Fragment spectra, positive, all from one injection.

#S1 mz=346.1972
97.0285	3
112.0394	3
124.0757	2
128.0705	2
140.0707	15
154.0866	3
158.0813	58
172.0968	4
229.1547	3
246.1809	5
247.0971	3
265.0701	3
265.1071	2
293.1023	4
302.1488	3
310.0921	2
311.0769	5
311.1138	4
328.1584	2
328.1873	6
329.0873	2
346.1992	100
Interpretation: Ion C15H28N3O6+, likely [M+H]+ of C15H27N3O6; structure open. Likely class: Carboxylic acids and derivatives. RT = 50 s.
Assigned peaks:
- 97.0285: C5H5O2+
- 112.0394: C5H6NO2+
- 124.0757: C7H10NO+
- 140.0707: C7H10NO2+
- 154.0866: C8H12NO2+ loss of C7H16N2O4
- 158.0813: C7H12NO3+ loss of C8H16N2O3
- 172.0968: C8H14NO3+ loss of C7H14N2O3
- 229.1547: C11H21N2O3+ loss of C4H7NO3
- 246.1809: C11H24N3O3+ loss of C4H4O3
- 328.1873: C15H26N3O5+ loss of H2O
- 346.1992: precursor
Structure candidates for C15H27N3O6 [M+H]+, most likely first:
- O=C(O)CCC(=O)NCCCCNCCCNC(=O)CCC(=O)O (in silico) 0.22
- something else 0.78

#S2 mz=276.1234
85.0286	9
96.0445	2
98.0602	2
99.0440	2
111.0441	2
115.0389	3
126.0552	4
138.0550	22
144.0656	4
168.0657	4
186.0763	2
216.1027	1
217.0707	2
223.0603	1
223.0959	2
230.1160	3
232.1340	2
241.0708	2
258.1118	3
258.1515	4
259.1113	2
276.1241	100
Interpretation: Composition C15H18NO4+; not identified further. RT = 50 s.
Assigned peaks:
- 85.0286: C4H5O2+ loss of C11H13NO2
- 96.0445: C5H6NO+ loss of C10H12O3
- 98.0602: C5H8NO+ loss of C10H10O3
- 99.0440: C5H7O2+ loss of C10H11NO2
- 111.0441: C6H7O2+ loss of C9H11NO2
- 115.0389: C5H7O3+ loss of C10H11NO
- 126.0552: C6H8NO2+ loss of C9H10O2
- 138.0550: C7H8NO2+ loss of C8H10O2
- 144.0656: C6H10NO3+ loss of C9H8O
- 168.0657: C8H10NO3+ loss of C7H8O
- 186.0763: C8H12NO4+ loss of C7H6
- 216.1027: C13H14NO2+ loss of C2H4O2
- 223.0959: C12H15O4+ loss of C3H3N
- 232.1340: C14H18NO2+ loss of CO2
- 258.1118: C15H16NO3+ loss of H2O
- 276.1241: precursor

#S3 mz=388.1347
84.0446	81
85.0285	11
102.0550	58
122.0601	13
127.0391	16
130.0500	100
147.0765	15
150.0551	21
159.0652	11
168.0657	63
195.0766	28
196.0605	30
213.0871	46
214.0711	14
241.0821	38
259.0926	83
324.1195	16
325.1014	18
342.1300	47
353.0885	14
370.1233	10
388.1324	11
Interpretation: Ion C15H22N3O9+, likely [M+H]+ of C15H21N3O9; structure open. Likely class: Carboxylic acids and derivatives. RT = 56 s.
Assigned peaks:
- 84.0446: C4H6NO+
- 85.0285: C4H5O2+
- 102.0550: C4H8NO2+
- 122.0601: C7H8NO+
- 127.0391: C6H7O3+
- 130.0500: C5H8NO3+
- 147.0765: C5H11N2O3+
- 150.0551: C8H8NO2+
- 159.0652: C7H11O4+
- 168.0657: C8H10NO3+
- 195.0766: C9H11N2O3+ loss of C6H11NO6
- 196.0605: C9H10NO4+ loss of C6H12N2O5
- 213.0871: C9H13N2O4+ loss of C6H9NO5
- 214.0711: C9H12NO5+ loss of C6H10N2O4
- 241.0821: C10H13N2O5+ loss of C5H9NO4
- 259.0926: C10H15N2O6+ loss of C5H7NO3
- 324.1195: C14H18N3O6+ loss of CH2O2 + H2O
- 342.1300: C14H20N3O7+ loss of CH2O2
- 388.1324: precursor

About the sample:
Source given for the study: environmental samples
Acquired on: Q Exactive
Study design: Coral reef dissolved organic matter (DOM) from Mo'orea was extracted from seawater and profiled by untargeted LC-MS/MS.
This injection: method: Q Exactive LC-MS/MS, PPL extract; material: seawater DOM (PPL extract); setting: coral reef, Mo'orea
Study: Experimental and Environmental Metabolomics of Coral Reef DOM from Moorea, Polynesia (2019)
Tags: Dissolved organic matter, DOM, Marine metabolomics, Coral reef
